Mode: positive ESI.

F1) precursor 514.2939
'159.0787','146'
'183.1514','45' <C10H19N2O+>
'187.0739','121'
'229.1589','999' <C16H21O+>
'230.1609','122'
'231.1622','13'
'241.1211','18'
'258.1479','10'
'284.1260','12'
'286.1424','11'
'328.2264','14'
What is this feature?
Ion formula C23H40N5O8+; adduct and structure open. Estimated probability 0.99. RT 186 s.

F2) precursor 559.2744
'126.0547','43' <C6H8NO2+>
'166.0857','38'
'167.1169','36'
'172.0957','40'
'195.1121','73' <C10H15N2O2+>
'213.1234','39'
'229.1532','52' <C11H21N2O3+>
'263.1381','999'
'264.1404','150'
'297.1429','25'
'360.1902','994' <C19H26N3O4+>
'361.1920','208'
'362.1951','26'
'445.2037','32'
What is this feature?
Likely formula C28H38N4O8 ([M+H]+, ion C28H39N4O8+). Estimated probability 0.99. RT 237 s.
Possible structures for C28H38N4O8 [M+H]+ (probability): 0.14 CC(C)C(NC(=O)CCC(=O)O)C(=O)N1CCCC1C(=O)N1CCCC1C(=O)NC(Cc1ccccc1)C(=O)O (in silico) | 0.86 other

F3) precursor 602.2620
'116.0705','164' <C5H10NO2+>
'167.0808','165' <C8H11N2O2+>
'215.0840','60'
'217.1331','999' <C13H17N2O+>
'218.1366','153'
'243.0784','62'
'245.1276','354' <C14H17N2O2+>
'246.1306','59'
'257.0947','69'
'263.1374','134'
'340.1306','277'
'341.1331','68'
'360.1901','192'
'459.2029','70'
Annotation?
Likely formula C29H39N5O7S ([M+H]+, ion C29H40N5O7S+). Estimated probability 0.98. RT 237 s.
Possible structures for C29H39N5O7S [M+H]+ (probability): 0.22 CSCCC(NC(=O)C1CCC(=O)N1)C(=O)N1CCCC1C(=O)NC(Cc1ccccc1)C(=O)N1CCCC1C(=O)O (in silico) | 0.78 other

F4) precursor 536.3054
'98.0602','16'
'126.0544','35'
'167.1169','21'
'183.1116','66'
'183.1475','12'
'195.1119','44' <C10H15N2O2+>
'211.1071','11'
'213.1208','13'
'229.1541','999' <C11H21N2O3+>
'230.1572','98'
'308.1590','20'
'326.2058','720'
'327.2087','114'
'328.2110','13'
Which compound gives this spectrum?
Likely formula C26H41N5O7 ([M+H]+, ion C26H42N5O7+). Estimated probability 1.00. RT 240 s.
Possible structures for C26H41N5O7 [M+H]+ (probability): 0.10 CCC(C)C(NC(=O)C1CCCN1C(=O)C1CCCN1C(=O)C(NC(=O)C1CCC(=O)N1)C(C)C)C(=O)O (in silico) | 0.06 CC(C)CC(NC(=O)C1CCCN1C(=O)C1CCCN1C(=O)C(NC(=O)C1CCC(=O)N1)C(C)C)C(=O)O (in silico) | 0.84 other

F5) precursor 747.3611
'116.0696','94' <C5H10NO2+>
'211.1405','87' <C6H19N4O4+>
'233.1257','999' <C8H17N4O4+>
'234.1288','148'
'261.1198','433' <C9H17N4O5+>
'262.1226','70'
'279.1306','94' <C9H19N4O6+>
'372.1860','116'
'376.1814','260'
'377.1833','75'
'392.2247','71'
'420.2177','100'
'469.2373','136'
'604.3036','62'
Identity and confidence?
Likely formula C39H50N6O9 ([M+H]+, ion C39H51N6O9+). Class: Polypeptides. Estimated probability 0.91. RT 256 s.

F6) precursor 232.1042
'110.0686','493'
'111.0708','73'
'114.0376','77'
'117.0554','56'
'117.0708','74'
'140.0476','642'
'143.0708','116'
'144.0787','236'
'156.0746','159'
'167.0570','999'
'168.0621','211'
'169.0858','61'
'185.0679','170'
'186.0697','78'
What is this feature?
Not annotated. RT 277 s.

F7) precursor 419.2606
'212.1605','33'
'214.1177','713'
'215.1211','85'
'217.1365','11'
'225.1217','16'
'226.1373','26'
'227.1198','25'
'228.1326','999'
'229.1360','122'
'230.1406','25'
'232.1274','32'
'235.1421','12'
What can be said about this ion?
No confident match or formula. RT 288 s.

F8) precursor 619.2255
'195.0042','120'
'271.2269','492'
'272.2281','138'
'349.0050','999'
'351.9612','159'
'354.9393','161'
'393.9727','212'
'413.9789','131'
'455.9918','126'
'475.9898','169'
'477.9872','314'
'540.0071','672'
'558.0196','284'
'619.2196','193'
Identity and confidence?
Unassigned. RT 315 s.

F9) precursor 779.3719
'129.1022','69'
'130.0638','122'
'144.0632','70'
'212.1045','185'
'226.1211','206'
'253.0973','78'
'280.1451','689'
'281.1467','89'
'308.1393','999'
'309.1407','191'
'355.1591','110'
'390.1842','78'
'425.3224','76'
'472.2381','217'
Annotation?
No confident match or formula. RT 316 s.

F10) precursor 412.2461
'95.0883','62'
'97.1015','66' <C7H13+>
'102.0921','47' <C5H12NO+>
'109.1005','53' <C8H13+>
'111.1199','63'
'123.1162','155' <C9H15+>
'184.0776','77' <C12H10NO+>
'206.1537','170' <C13H20NO+>
'215.1998','123' <C13H27O2+>
'216.2048','75'
'240.2317','62' <C15H30NO+>
'271.2263','999' <C16H31O3+>
'272.2277','171'
'313.2043','72'
Which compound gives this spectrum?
Ion formula C18H39NO7P+; adduct and structure open. Class: Glycerophospholipids. Estimated probability 0.93. RT 327 s.

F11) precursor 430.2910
'90.0541','201' <C3H8NO2+>
'109.1012','129' <C8H13+>
'141.0661','126' <C6H9N2O2+>
'147.0759','490' <C5H11N2O3+>
'173.0930','109' <C7H13N2O3+>
'183.1759','122' <C12H23O+>
'238.2148','188' <C15H28NO+>
'256.2274','317' <C15H30NO2+>
'266.2100','999'
'267.2141','132'
'279.2058','273' <C16H27N2O2+>
'284.2199','161' <C16H30NO3+>
'295.2348','201' <C17H31N2O2+>
'412.2799','177' <C21H38N3O5+ (loss of H2O)>
Best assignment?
Likely formula C21H39N3O6 ([M+H]+, ion C21H40N3O6+). Class: Carboxylic acids and derivatives. Estimated probability 0.91. RT 339 s.
Possible structures for C21H39N3O6 [M+H]+ (probability): 0.16 CCCCCCCCCCCC(=O)NC(C(=O)NCC(=O)NC(C)C(=O)O)C(C)O (in silico) | 0.84 other

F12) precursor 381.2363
'98.0223','57'
'109.9914','46'
'143.0669','25' <C5H12NaO3+>
'152.0768','31'
'199.0656','28'
'275.2102','24'
'306.2032','91' <C16H29NNaO3+ (loss of C2H5NO2)>
'319.1989','68'
'324.2126','108' <C16H31NNaO4+ (loss of C2H3NO)>
'325.2184','43'
'337.2067','60' <C16H30N2NaO4+ (loss of C2H4O)>
'354.1767','25'
'363.2247','103' <C18H32N2NaO4+ (loss of H2O)>
'381.2359','999' <C18H34N2NaO5+ precursor>
Best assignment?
Likely formula C18H34N2O5 ([M+Na]+, ion C18H34N2NaO5+). Class: Carboxylic acids and derivatives. This ion alone may not settle the call. Estimated probability 0.93. RT 340 s.

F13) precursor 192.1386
'77.0399','64' <C6H5+>
'79.0576','93'
'80.0576','69'
'91.0548','202' <C7H7+>
'94.9957','59'
'103.0541','195' <C8H7+ (loss of C4H11NO)>
'105.0700','999' <C8H9+ (loss of C4H9NO)>
'106.0737','160'
'107.0508','63' <C7H7O+ (loss of C5H11N)>
'107.0928','59'
'109.0642','124' <C7H9O+ (loss of C5H9N)>
'119.0493','355' <C8H7O+ (loss of C4H11N)>
'135.0461','214'
'152.9312','63'
Identity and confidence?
Ion formula C12H18NO+; adduct and structure open. Estimated probability 0.98. RT 356 s.

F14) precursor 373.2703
'95.0858','195' <C7H11+>
'97.1008','163' <C7H13+>
'109.1009','324' <C8H13+>
'123.1167','261' <C9H15+>
'159.0760','622' <C6H11N2O3+>
'177.0863','270' <C6H13N2O4+>
'197.1896','200' <C13H25O+>
'252.2315','915' <C16H30NO+>
'254.2100','577' <C15H28NO2+>
'270.2425','646' <C16H32NO2+>
'280.2259','748' <C17H30NO2+ (loss of C2H7NO3)>
'298.2361','243' <C17H32NO3+ (loss of C2H5NO2)>
'355.2584','999' <C19H35N2O4+ (loss of H2O)>
'356.2627','189'
Which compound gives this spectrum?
Likely formula C19H36N2O5 ([M+H]+, ion C19H37N2O5+). Class: Carboxylic acids and derivatives. Estimated probability 0.96. RT 360 s.

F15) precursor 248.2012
'77.0396','29'
'79.0561','14'
'81.0699','16'
'103.0540','108' <C8H7+>
'104.0578','26'
'105.0706','999' <C8H9+>
'106.0734','108'
'109.1002','50' <C8H13+>
'110.1051','14'
'122.0953','45' <C8H12N+>
'144.1377','19'
'170.1586','22'
'222.0758','14'
'248.2011','29' <C16H26NO+ precursor>
Which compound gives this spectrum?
Ion formula C16H26NO+; adduct and structure open. Estimated probability 1.00. RT 372 s.

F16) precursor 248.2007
'103.0555','204' <C8H7+>
'105.0701','999' <C8H9+>
'109.0994','94' <C8H13+>
'114.9647','127'
'115.9568','97'
'116.9640','89'
'121.0907','95'
'133.0643','207' <C9H9O+>
'134.9743','86'
'156.9990','94'
'159.0780','94'
'187.1516','83'
'208.0390','95'
'236.1215','91'
Best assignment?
Ion formula C16H26NO+; adduct and structure open. Estimated probability 0.96. RT 373 s.

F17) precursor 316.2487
'74.0631','93'
'84.0465','143'
'95.0880','112'
'102.0557','888' <C4H8NO2+>
'109.1020','124' <C8H13+>
'120.0657','999' <C4H10NO3+>
'121.0680','104'
'123.1194','195'
'137.1306','102'
'196.2052','113' <C13H26N+>
'252.2315','420' <C16H30NO+ (loss of CH2O2 + H2O)>
'253.2375','115'
'298.2361','360' <C17H32NO3+ (loss of H2O)>
'300.2398','105'
Annotation?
Ion formula C17H34NO4+; adduct and structure open. Class: Carboxylic acids and derivatives. Estimated probability 1.00. RT 376 s.

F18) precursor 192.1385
'77.0393','62' <C6H5+>
'79.0546','69' <C6H7+>
'91.0537','62' <C7H7+>
'92.0583','66'
'97.9947','67'
'103.0545','253' <C8H7+ (loss of C4H11NO)>
'105.0705','999' <C8H9+ (loss of C4H9NO)>
'106.0758','117'
'107.0509','171' <C7H7O+ (loss of C5H11N)>
'107.0649','69'
'119.0491','128' <C8H7O+ (loss of C4H11N)>
'122.0990','63'
'133.0666','67' <C9H9O+ (loss of C3H9N)>
'135.0449','177'
Identity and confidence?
Ion formula C12H18NO+; adduct and structure open. Estimated probability 0.98. RT 388 s.

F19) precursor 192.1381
'77.0329','58'
'77.0372','57' <C6H5+>
'91.0535','191' <C7H7+>
'92.0564','64'
'103.0540','315' <C8H7+ (loss of C4H11NO)>
'104.0638','62'
'105.0698','999' <C8H9+ (loss of C4H9NO)>
'106.0731','197'
'107.0490','143' <C7H7O+ (loss of C5H11N)>
'108.9135','77'
'119.0518','217'
'120.0692','59'
'135.0426','69'
'147.0859','68'
What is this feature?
Ion formula C12H18NO+; adduct and structure open. Estimated probability 0.97. RT 389 s.

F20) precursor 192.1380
'77.0399','89' <C6H5+>
'79.0558','116' <C6H7+>
'80.0576','81'
'81.0620','82'
'91.0538','136' <C7H7+>
'103.0539','325' <C8H7+ (loss of C4H11NO)>
'105.0702','999' <C8H9+ (loss of C4H9NO)>
'106.0721','238'
'107.0489','204' <C7H7O+ (loss of C5H11N)>
'108.9035','67'
'119.0490','364' <C8H7O+ (loss of C4H11N)>
'120.0545','70'
'124.0705','59'
'135.0457','194'
Best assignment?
Ion formula C12H18NO+; adduct and structure open. Estimated probability 1.00. RT 420 s.

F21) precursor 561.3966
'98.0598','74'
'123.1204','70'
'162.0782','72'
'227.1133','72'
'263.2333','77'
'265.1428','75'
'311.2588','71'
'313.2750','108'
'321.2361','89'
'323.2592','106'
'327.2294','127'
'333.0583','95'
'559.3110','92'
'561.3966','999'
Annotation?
Unassigned. RT 441 s.

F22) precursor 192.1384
'77.0435','115'
'79.0718','97'
'89.0397','80' <C7H5+>
'91.0573','92'
'103.0539','220' <C8H7+ (loss of C4H11NO)>
'103.9586','86'
'104.0594','141'
'105.0704','999' <C8H9+ (loss of C4H9NO)>
'107.0497','147' <C7H7O+ (loss of C5H11N)>
'119.0511','260' <C8H7O+ (loss of C4H11N)>
'133.0737','87'
'134.0753','81'
'135.0439','319'
'172.0404','90'
Best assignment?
Ion formula C12H18NO+; adduct and structure open. Estimated probability 0.97. RT 452 s.

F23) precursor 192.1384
'91.0572','272'
'92.0641','94'
'92.9029','79'
'103.0529','318' <C8H7+ (loss of C4H11NO)>
'104.0550','78'
'105.0705','999' <C8H9+ (loss of C4H9NO)>
'106.0704','124'
'107.0501','135' <C7H7O+ (loss of C5H11N)>
'110.0900','78'
'119.0511','212' <C8H7O+ (loss of C4H11N)>
'135.0465','271'
'135.0783','91'
'182.9147','81'
'192.1390','84' <C12H18NO+ precursor>
What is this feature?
Ion formula C12H18NO+; adduct and structure open. Estimated probability 0.97. RT 453 s.

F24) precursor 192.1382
'66.0231','87'
'79.0543','203' <C6H7+>
'91.0534','95' <C7H7+>
'102.9821','110'
'103.0545','262' <C8H7+ (loss of C4H11NO)>
'105.0705','999' <C8H9+ (loss of C4H9NO)>
'106.1017','95'
'107.0497','248' <C7H7O+ (loss of C5H11N)>
'110.0694','101'
'119.0532','310'
'120.0586','99'
'135.0440','135'
'150.0567','115'
'180.0419','101'
Identity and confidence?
Ion formula C12H18NO+; adduct and structure open. Estimated probability 0.99. RT 484 s.

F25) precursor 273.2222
'95.0862','226' <C7H11+>
'109.1022','196' <C8H13+>
'123.0803','209' <C8H11O+>
'135.0787','217' <C9H11O+>
'145.1025','244' <C11H13+>
'146.1036','196'
'161.0992','222'
'173.0967','239' <C12H13O+>
'188.1208','479'
'201.1650','311' <C15H21+ (loss of C4H8O)>
'215.1415','289' <C15H19O+ (loss of C4H10)>
'258.1975','883'
'259.2003','265'
'273.2215','999' <C19H29O+ precursor>
What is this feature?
Ion formula probably C19H29O+. Estimated probability 0.87. RT 492 s.

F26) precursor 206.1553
'63.0800','15'
'77.0392','74' <C6H5+>
'78.0449','19'
'79.0549','31'
'80.0587','16'
'85.0694','19'
'102.0926','37'
'103.0554','175' <C8H7+>
'104.0607','30'
'105.0460','16'
'105.0705','999' <C8H9+>
'106.0739','117'
'107.0500','19'
'121.1022','21'
Identity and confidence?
Ion formula C13H20NO+; adduct and structure open. Estimated probability 1.00. RT 509 s.

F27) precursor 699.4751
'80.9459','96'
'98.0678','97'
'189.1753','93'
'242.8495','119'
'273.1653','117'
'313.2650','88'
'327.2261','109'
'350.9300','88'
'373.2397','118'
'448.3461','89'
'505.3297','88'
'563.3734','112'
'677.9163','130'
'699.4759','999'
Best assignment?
No annotation. RT 540 s.

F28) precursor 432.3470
'77.0383','123' <C6H5+>
'120.0810','999' <C8H10N+>
'121.0828','150'
'131.0486','218' <C9H7O+>
'142.9548','165'
'145.0658','133' <C10H9O+>
'156.0319','108'
'166.0859','282' <C9H12NO2+>
'211.0693','116'
'228.1362','123' <C15H18NO+>
'398.1182','106'
'413.2675','105'
'429.3420','110'
'432.3516','258' <C27H46NO3+ precursor>
Identity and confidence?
Ion formula C27H46NO3+; adduct and structure open. Estimated probability 0.99. RT 546 s.

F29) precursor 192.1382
'91.0545','120' <C7H7+>
'92.0604','69'
'98.9773','71'
'103.0541','90' <C8H7+ (loss of C4H11NO)>
'103.0697','78'
'105.0705','999' <C8H9+ (loss of C4H9NO)>
'106.0756','68'
'107.0500','246' <C7H7O+ (loss of C5H11N)>
'110.0714','126'
'118.0653','72' <C8H8N+ (loss of C4H10O)>
'119.0476','124' <C8H7O+ (loss of C4H11N)>
'132.0987','56'
'135.0455','195'
'149.0721','61'
Which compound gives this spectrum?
Ion formula C12H18NO+; adduct and structure open. Estimated probability 1.00. RT 551 s.

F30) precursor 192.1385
'77.0382','124' <C6H5+>
'79.0542','57' <C6H7+>
'91.0532','57' <C7H7+>
'92.0585','73'
'92.9034','75'
'103.0528','224' <C8H7+ (loss of C4H11NO)>
'104.0660','87'
'105.0701','999' <C8H9+ (loss of C4H9NO)>
'106.0755','78'
'107.0491','129' <C7H7O+ (loss of C5H11N)>
'119.0486','224' <C8H7O+ (loss of C4H11N)>
'135.0443','165'
'136.1177','65'
'148.0762','72' <C9H10NO+ (loss of C3H8)>
Best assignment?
Ion formula C12H18NO+; adduct and structure open. Estimated probability 1.00. RT 553 s.

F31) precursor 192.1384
'61.0518','52'
'77.0381','63' <C6H5+>
'79.0542','47' <C6H7+>
'91.0568','49'
'103.0545','313' <C8H7+ (loss of C4H11NO)>
'105.0696','999' <C8H9+ (loss of C4H9NO)>
'106.0731','87'
'107.0467','44'
'118.0671','45' <C8H8N+ (loss of C4H10O)>
'119.0490','204' <C8H7O+ (loss of C4H11N)>
'120.0569','79'
'135.0456','49'
'138.0686','66'
'149.0887','51'
What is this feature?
Ion formula C12H18NO+; adduct and structure open. Estimated probability 1.00. RT 585 s.

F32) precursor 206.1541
'77.0382','12'
'79.0554','68' <C6H7+>
'93.0698','11'
'96.0873','11'
'102.9292','10'
'103.0537','190' <C8H7+>
'104.0576','36'
'105.0703','999' <C8H9+>
'106.0731','138'
'107.0753','13'
'122.0937','15'
'206.1548','11' <C13H20NO+ precursor>
Best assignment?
Ion formula C13H20NO+; adduct and structure open. Estimated probability 1.00. RT 607 s.

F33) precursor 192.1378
'77.0371','136' <C6H5+>
'91.0528','235' <C7H7+>
'91.0681','85'
'95.0477','73' <C6H7O+ (loss of C6H11N)>
'95.0864','59' <C7H11+ (loss of C5H7NO)>
'103.0545','228' <C8H7+ (loss of C4H11NO)>
'104.0565','65'
'105.0704','999' <C8H9+ (loss of C4H9NO)>
'106.0729','132'
'116.9701','59'
'119.0515','85'
'130.9606','59'
'135.0445','59'
'138.0651','95'
What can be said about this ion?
Ion formula C12H18NO+; adduct and structure open. Class: Benzene and substituted derivatives. Estimated probability 0.99. RT 615 s.

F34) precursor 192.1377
'77.0388','46' <C6H5+>
'79.0532','107' <C6H7+>
'91.0558','133' <C7H7+>
'103.0539','257' <C8H7+ (loss of C4H11NO)>
'104.0541','64'
'105.0699','999' <C8H9+ (loss of C4H9NO)>
'106.0717','100'
'107.0780','81'
'108.0180','49'
'108.9020','63'
'119.0504','148' <C8H7O+ (loss of C4H11N)>
'138.0658','85'
'147.0928','61'
'192.1391','90'
Annotation?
Ion formula C12H18NO+; adduct and structure open. Estimated probability 1.00. RT 617 s.

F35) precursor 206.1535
'77.0381','18'
'79.0549','50' <C6H7+>
'92.8837','13'
'102.0435','14'
'103.0543','395' <C8H7+>
'104.0583','35'
'104.0755','15'
'105.0206','15'
'105.0696','999' <C8H9+>
'106.0730','109'
'107.0799','15'
'114.9855','16'
'150.0714','15'
'206.1510','26'
What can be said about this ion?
Ion formula C13H20NO+; adduct and structure open. Estimated probability 1.00. RT 637 s.

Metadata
Source given for the study: environmental samples
Mass spectrometer: maXis
Preparation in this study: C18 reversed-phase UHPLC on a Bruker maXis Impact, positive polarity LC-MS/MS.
Study design: Bacteria isolated from several cave sites were profiled by untargeted LC-MS/MS metabolomics. Samples were run on multi-well plates together with blank and wash runs.
Setting: cave
Material: bacterial isolate
Study: Cave Bacteria Metabolic Profiling
Repository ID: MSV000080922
